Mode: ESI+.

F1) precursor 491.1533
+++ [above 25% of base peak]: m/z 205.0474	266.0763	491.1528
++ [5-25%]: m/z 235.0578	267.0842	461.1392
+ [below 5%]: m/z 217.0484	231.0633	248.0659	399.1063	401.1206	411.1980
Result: Ion C22H28NaO11+, likely [M+Na]+ of C22H28O11; structure open. Estimated probability 0.98. Eluted at 4.1 min.
Chance of each structure for C22H28O11 [M+Na]+: 0.19 COc1cc(C(=O)C(CO)Oc2c(OC)cc(C(O)C(O)CO)cc2OC)cc(OC)c1O (in silico) | 0.81 none of these
Peaks: 205.0474 C9H10NaO4+ | 235.0578 C10H12NaO5+ | 266.0763 C11H15NaO6+• | 267.0842 C11H16NaO6+ | 491.1528 precursor

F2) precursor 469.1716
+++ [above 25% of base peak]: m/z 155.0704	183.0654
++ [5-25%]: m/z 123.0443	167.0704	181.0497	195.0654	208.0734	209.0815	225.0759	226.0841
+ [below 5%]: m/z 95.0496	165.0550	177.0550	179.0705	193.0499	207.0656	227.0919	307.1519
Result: Ion formula C22H29O11+; adduct and structure open. Estimated probability 0.98. Eluted at 4.1 min.
Peaks: 123.0443 C7H7O2+ | 155.0704 C8H11O3+ | 167.0704 C9H11O3+ | 179.0705 C10H11O3+ | 181.0497 C9H9O4+ | 183.0654 C9H11O4+ | 195.0654 C10H11O4+ | 209.0815 C11H13O4+ | 225.0759 C11H13O5+

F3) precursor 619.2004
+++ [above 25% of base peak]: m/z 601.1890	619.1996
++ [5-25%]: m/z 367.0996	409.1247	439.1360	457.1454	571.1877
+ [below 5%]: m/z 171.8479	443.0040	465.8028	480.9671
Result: Ion C28H36NaO14+, likely [M+Na]+ of C28H36O14; structure open. Estimated probability 0.97. Eluted at 4.1 min.
Chance of each structure for C28H36O14 [M+Na]+: 0.16 COc1cc(C(=O)C2COC(c3cc(OC)c(OC4OC(CO)C(O)C(O)C4O)c(OC)c3)C2CO)cc(OC)c1O | 0.03 COc1cc(C2OCC(C(=O)c3c(OC)cc(OC4OC(CO)C(O)C(O)C4O)cc3OC)C2CO)cc(OC)c1O | 0.81 none of these
Peaks: 367.0996 C15H20NaO9+ | 439.1360 C22H24NaO8+ | 601.1890 C28H34NaO13+ (H2O lost) | 619.1996 precursor

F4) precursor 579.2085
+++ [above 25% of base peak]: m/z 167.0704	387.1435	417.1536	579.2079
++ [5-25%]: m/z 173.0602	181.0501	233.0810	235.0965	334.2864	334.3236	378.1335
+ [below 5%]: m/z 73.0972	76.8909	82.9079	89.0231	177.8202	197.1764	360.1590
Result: Ion formula C28H35O13+; adduct and structure open. Class: Lignan glycosides. Estimated probability 1.00. Eluted at 4.2 min.
Chance of each structure for C28H36O14 [M+H-H2O]+: 0.15 COc1cc(C2OCC3(OC4OC(CO)C(O)C(O)C4O)C(c4cc(OC)c(O)c(OC)c4)OCC23)cc(OC)c1O | 0.85 none of these
Peaks: 167.0704 C9H11O3+ | 173.0602 C11H9O2+ | 181.0501 C9H9O4+ | 233.0810 C13H13O4+ | 235.0965 C13H15O4+ | 387.1435 C21H23O7+ | 579.2079 precursor

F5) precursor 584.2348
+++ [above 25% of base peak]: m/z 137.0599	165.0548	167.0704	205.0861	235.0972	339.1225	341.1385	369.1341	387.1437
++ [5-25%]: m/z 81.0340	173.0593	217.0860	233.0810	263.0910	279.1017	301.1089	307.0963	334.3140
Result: Ion C27H38NO13+, likely [M+NH4]+ of C27H34O13; structure open. Estimated probability 0.99. Eluted at 4.3 min.
Chance of each structure for C27H34O13 [M+NH4]+: 0.12 Fraxiresinol 1-O-glucoside, COc1cc(C2OCC3(OC4OC(CO)C(O)C(O)C4O)C(c4cc(OC)c(O)c(OC)c4)OCC23)ccc1O | 0.88 none of these
Peaks: 81.0340 C5H5O+ | 137.0599 C8H9O2+ | 165.0548 C9H9O3+ | 167.0704 C9H11O3+ | 173.0593 C11H9O2+ | 205.0861 C12H13O3+ | 217.0860 C13H13O3+ | 233.0810 C13H13O4+ | 235.0972 C13H15O4+ | 263.0910 C14H15O5+ | 279.1017 C18H15O3+ | 307.0963 C19H15O4+ | 341.1385 C20H21O5+ | 387.1437 C21H23O7+

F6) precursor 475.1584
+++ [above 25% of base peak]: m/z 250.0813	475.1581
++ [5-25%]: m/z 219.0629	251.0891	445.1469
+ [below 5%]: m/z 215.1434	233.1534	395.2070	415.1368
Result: Ion C22H28NaO10+, likely [M+Na]+ of C22H28O10; structure open. Estimated probability 0.98. Eluted at 4.3 min.
Chance of each structure for C22H28O10 [M+Na]+: 0.12 COc1cc(C(=O)C(CO)Oc2c(OC)cc(CC(O)CO)cc2OC)cc(OC)c1O (in silico) | 0.88 none of these
Peaks: 219.0629 C10H12NaO4+ | 250.0813 C11H15NaO5+• | 251.0891 C11H16NaO5+ | 445.1469 C21H26NaO9+ (CH2O lost) | 475.1581 precursor

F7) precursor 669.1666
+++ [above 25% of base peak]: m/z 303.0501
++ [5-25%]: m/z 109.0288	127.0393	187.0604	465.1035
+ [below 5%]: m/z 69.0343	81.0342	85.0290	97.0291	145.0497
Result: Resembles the [M+H]+ spectrum of Linocinamarin (O=c1c(OC2OC(CO)C(O)C(O)C2O)c(-c2ccc(O)cc2)oc2c(OC3OC(CO)C(O)C(O)C3O)c(O)cc(O)c12, m/z 627.1556); the precursor differs by +C2H2O. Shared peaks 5, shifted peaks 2. Likely C29H32O18, observed as [M+H]+. The formula is firmer than the structure. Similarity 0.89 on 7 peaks. Eluted at 4.3 min.
Peaks: 69.0343 C4H5O+ | 81.0342 C5H5O+ | 85.0290 C4H5O2+ | 97.0291 C5H5O2+ | 109.0288 C6H5O2+ | 127.0393 C6H7O3+ | 145.0497 C6H9O4+ | 187.0604 C8H11O5+ | 303.0501 C15H11O7+ | 465.1035 C21H21O12+

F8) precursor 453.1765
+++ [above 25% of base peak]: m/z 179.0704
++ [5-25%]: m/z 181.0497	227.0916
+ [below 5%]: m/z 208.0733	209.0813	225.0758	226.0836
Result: Ion formula probably C22H29O10+. Estimated probability 0.81. Eluted at 4.3 min.
Peaks: 179.0704 C10H11O3+ | 181.0497 C9H9O4+ | 225.0758 C11H13O5+ | 227.0916 C11H15O5+

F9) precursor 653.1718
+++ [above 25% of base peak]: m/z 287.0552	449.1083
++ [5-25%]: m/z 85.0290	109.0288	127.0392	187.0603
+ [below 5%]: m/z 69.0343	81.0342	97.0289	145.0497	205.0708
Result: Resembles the [M+H]+ spectrum of kaempferol-3-O-hexoxyl-hexoside (O=c1c(OC2OC(COC3OC(CO)C(O)C(O)C3O)C(O)C(O)C2O)c(-c2ccc(O)cc2)oc2cc(O)cc(O)c12, m/z 611.1607); the precursor differs by +C2H2O. (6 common, 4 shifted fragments) That gives C29H32O17 ([M+H]+). The scaffold is a hypothesis. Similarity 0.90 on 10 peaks. Eluted at 4.4 min.
Peaks: 69.0343 C4H5O+ | 81.0342 C5H5O+ | 85.0290 C4H5O2+ | 97.0289 C5H5O2+ | 109.0288 C6H5O2+ | 127.0392 C6H7O3+ | 145.0497 C6H9O4+ | 187.0603 C8H11O5+ | 205.0708 C8H13O6+ | 287.0552 C15H11O6+ | 449.1083 C21H21O11+

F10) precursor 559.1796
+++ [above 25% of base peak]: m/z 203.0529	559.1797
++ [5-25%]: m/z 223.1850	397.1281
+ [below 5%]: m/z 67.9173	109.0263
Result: Ion formula C26H32NaO12+; adduct and structure open. Estimated probability 0.93. Eluted at 4.4 min.
Chance of each structure for C26H32O12 [M+Na]+: 0.06 COc1cc(CC2C(=O)OCC2C(OC2OC(CO)C(O)C(O)C2O)c2ccc(O)c(OC)c2)ccc1O | 0.04 O=C(C(c1ccccc1)c1ccccc1)C1(O)OC(CO)C(OC2OC(CO)C(O)C(O)C2O)C(O)C1O | 0.90 none of these
Peaks: 109.0263 C4H6NaO2+ | 203.0529 C6H12NaO6+ | 559.1797 precursor

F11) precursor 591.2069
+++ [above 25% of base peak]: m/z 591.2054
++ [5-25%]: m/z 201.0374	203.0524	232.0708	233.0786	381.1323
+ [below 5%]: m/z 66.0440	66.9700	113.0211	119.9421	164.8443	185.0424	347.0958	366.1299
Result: Ion C27H36NaO13+, likely [M+Na]+ of C27H36O13; structure open. Estimated probability 0.94. Eluted at 4.4 min.
Chance of each structure for C27H36O13 [M+Na]+: 0.46 Guaiacylglycerol beta-sinapyl ether 7-O-glucoside, COc1cc(C(OC2OC(CO)C(O)C(O)C2O)C(CO)Oc2c(OC)cc(C=CCO)cc2OC)ccc1O | 0.13 COc1cc(C=CCO)ccc1OC(CO)C(OC1OC(CO)C(O)C(O)C1O)c1cc(OC)c(O)c(OC)c1 | 0.06 Citrusin B, COc1cc(C(O)C(CO)Oc2c(OC)cc(C=CCO)cc2OC)ccc1OC1OC(CO)C(O)C(O)C1O | 0.35 none of these
Peaks: 113.0211 C3H6NaO3+ | 185.0424 C6H10NaO5+ | 201.0374 C6H10NaO6+ | 203.0524 C6H12NaO6+ | 232.0708 C11H13NaO4+• | 233.0786 C11H14NaO4+ | 347.0958 C12H20NaO10+ | 366.1299 C16H23NaO8+• | 381.1323 C20H22NaO6+ | 591.2054 precursor

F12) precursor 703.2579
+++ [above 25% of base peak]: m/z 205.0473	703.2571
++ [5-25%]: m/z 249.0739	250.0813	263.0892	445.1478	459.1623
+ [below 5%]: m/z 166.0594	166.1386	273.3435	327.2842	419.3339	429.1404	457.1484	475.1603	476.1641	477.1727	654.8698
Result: Ion C33H44NaO15+, likely [M+Na]+ of C33H44O15; structure open. Estimated probability 0.98. Eluted at 4.5 min.
Chance of each structure for C33H44O15 [M+Na]+: 0.11 COc1cc(C(O)C(CO)Oc2c(OC)cc(C(O)C(CO)Oc3c(OC)cc(CC(O)CO)cc3OC)cc2OC)cc(OC)c1O (in silico) | 0.89 none of these
Peaks: 205.0473 C9H10NaO4+ | 249.0739 C11H14NaO5+ | 250.0813 C11H15NaO5+• | 263.0892 C12H16NaO5+ | 445.1478 C21H26NaO9+ | 457.1484 C22H26NaO9+ | 459.1623 C22H28NaO9+ | 477.1727 C22H30NaO10+ | 703.2571 precursor

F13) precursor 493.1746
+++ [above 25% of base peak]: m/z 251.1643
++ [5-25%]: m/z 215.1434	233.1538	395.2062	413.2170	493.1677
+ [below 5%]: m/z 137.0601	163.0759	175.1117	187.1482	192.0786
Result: Ion C21H33O11S+, likely [M+H]+ of C21H32O11S; structure open. Estimated probability 0.93. Eluted at 4.5 min.
Peaks: 215.1434 C15H19O+ | 233.1538 C15H21O2+ | 251.1643 C15H23O3+ | 395.2062 C21H31O7+ (H2O4S lost) | 413.2170 C21H33O8+ (SO3 lost)

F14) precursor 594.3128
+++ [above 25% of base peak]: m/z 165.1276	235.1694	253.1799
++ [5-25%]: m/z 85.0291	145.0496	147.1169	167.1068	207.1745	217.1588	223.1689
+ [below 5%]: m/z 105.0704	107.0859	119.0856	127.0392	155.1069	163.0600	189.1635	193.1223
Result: Ion C27H48NO13+, likely [M+NH4]+ of C27H44O13; structure open. Estimated probability 0.98. Eluted at 4.5 min.
Peaks: 85.0291 C4H5O2+ | 145.0496 C6H9O4+ | 147.1169 C11H15+ | 165.1276 C11H17O+ | 167.1068 C10H15O2+ | 189.1635 C14H21+ | 207.1745 C14H23O+ | 217.1588 C15H21O+ | 223.1689 C14H23O2+ | 235.1694 C15H23O2+ | 253.1799 C15H25O3+

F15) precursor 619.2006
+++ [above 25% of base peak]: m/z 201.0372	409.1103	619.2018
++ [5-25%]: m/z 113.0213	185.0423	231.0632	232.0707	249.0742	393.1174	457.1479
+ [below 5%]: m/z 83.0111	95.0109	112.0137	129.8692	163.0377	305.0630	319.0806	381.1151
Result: Ion C28H36NaO14+, likely [M+Na]+ of C28H36O14; structure open. Estimated probability 0.98. Eluted at 4.5 min.
Peaks: 83.0111 C2H4NaO2+ | 95.0109 C3H4NaO2+ | 113.0213 C3H6NaO3+ | 163.0377 C7H8NaO3+ | 185.0423 C6H10NaO5+ | 201.0372 C6H10NaO6+ | 231.0632 C11H12NaO4+ | 232.0707 C11H13NaO4+• | 249.0742 C11H14NaO5+ | 305.0630 C13H14NaO7+ | 319.0806 C14H16NaO7+ | 381.1151 C16H22NaO9+ | 409.1103 C17H22NaO10+ | 457.1479 C22H26NaO9+ | 619.2018 precursor

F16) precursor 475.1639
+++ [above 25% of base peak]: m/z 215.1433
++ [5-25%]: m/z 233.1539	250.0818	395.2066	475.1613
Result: Ion formula C21H31O10S+; adduct and structure open. Another ion of the same compound would help confirm this. Estimated probability 0.96. Eluted at 4.5 min.
Peaks: 215.1433 C15H19O+ | 233.1539 C15H21O2+ | 395.2066 C21H31O7+ (SO3 lost) | 475.1613 precursor

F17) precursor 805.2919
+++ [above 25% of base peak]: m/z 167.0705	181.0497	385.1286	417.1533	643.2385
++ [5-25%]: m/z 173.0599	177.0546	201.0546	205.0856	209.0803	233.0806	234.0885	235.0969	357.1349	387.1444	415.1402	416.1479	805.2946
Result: Ion formula C39H49O18+; adduct and structure open. Estimated probability 0.94. Eluted at 4.5 min.
Peaks: 167.0705 C9H11O3+ | 173.0599 C11H9O2+ | 177.0546 C10H9O3+ | 181.0497 C9H9O4+ | 201.0546 C12H9O3+ | 205.0856 C12H13O3+ | 209.0803 C11H13O4+ | 233.0806 C13H13O4+ | 235.0969 C13H15O4+ | 357.1349 C20H21O6+ | 385.1286 C21H21O7+ | 387.1444 C21H23O7+ | 415.1402 C22H23O8+ | 643.2385 C33H39O13+ | 805.2946 precursor

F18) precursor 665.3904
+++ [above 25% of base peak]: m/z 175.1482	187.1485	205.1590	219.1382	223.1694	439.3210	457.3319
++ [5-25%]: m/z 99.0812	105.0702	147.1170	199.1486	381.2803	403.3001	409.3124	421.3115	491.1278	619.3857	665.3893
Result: Ion formula C36H57O11+; adduct and structure open. Estimated probability 1.00. Eluted at 4.6 min.
Peaks: 99.0812 C6H11O+ | 105.0702 C8H9+ | 147.1170 C11H15+ | 175.1482 C13H19+ | 187.1485 C14H19+ | 199.1486 C15H19+ | 205.1590 C14H21O+ | 219.1382 C14H19O2+ | 223.1694 C14H23O2+ | 381.2803 C26H37O2+ | 409.3124 C28H41O2+ | 421.3115 C29H41O2+ | 439.3210 C29H43O3+ | 457.3319 C29H45O4+ | 619.3857 C35H55O9+ (CH2O2 lost) | 665.3893 precursor

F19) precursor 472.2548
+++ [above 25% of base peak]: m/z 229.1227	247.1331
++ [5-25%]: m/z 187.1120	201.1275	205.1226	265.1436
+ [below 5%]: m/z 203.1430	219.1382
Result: Ion C23H38NO9+, likely [M+NH4]+ of C23H34O9; structure open. Class: Prenol lipids. Estimated probability 0.97. Eluted at 4.6 min.
Peaks: 187.1120 C13H15O+ | 201.1275 C14H17O+ | 205.1226 C13H17O2+ | 219.1382 C14H19O2+ | 229.1227 C15H17O2+ | 247.1331 C15H19O3+ | 265.1436 C15H21O4+

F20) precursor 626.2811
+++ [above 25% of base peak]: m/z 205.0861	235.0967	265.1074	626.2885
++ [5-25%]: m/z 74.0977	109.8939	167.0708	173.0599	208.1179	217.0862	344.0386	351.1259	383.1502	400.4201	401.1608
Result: Ion C30H44NO13+, likely [M+NH4]+ of C30H40O13; structure open. Estimated probability 0.97. Eluted at 4.6 min.
Peaks: 167.0708 C9H11O3+ | 173.0599 C11H9O2+ | 205.0861 C12H13O3+ | 208.1179 C8H18NO5+ | 217.0862 C13H13O3+ | 235.0967 C13H15O4+ | 265.1074 C14H17O5+ | 401.1608 C22H25O7+ | 626.2885 precursor

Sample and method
Organism: Petasites hybridus
Acquired on: Orbitrap Fusion
Study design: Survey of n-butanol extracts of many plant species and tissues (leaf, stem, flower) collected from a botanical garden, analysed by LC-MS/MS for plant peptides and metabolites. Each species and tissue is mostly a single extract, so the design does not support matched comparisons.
Material: leaf
Setting: botanical garden, adult live plants
Title: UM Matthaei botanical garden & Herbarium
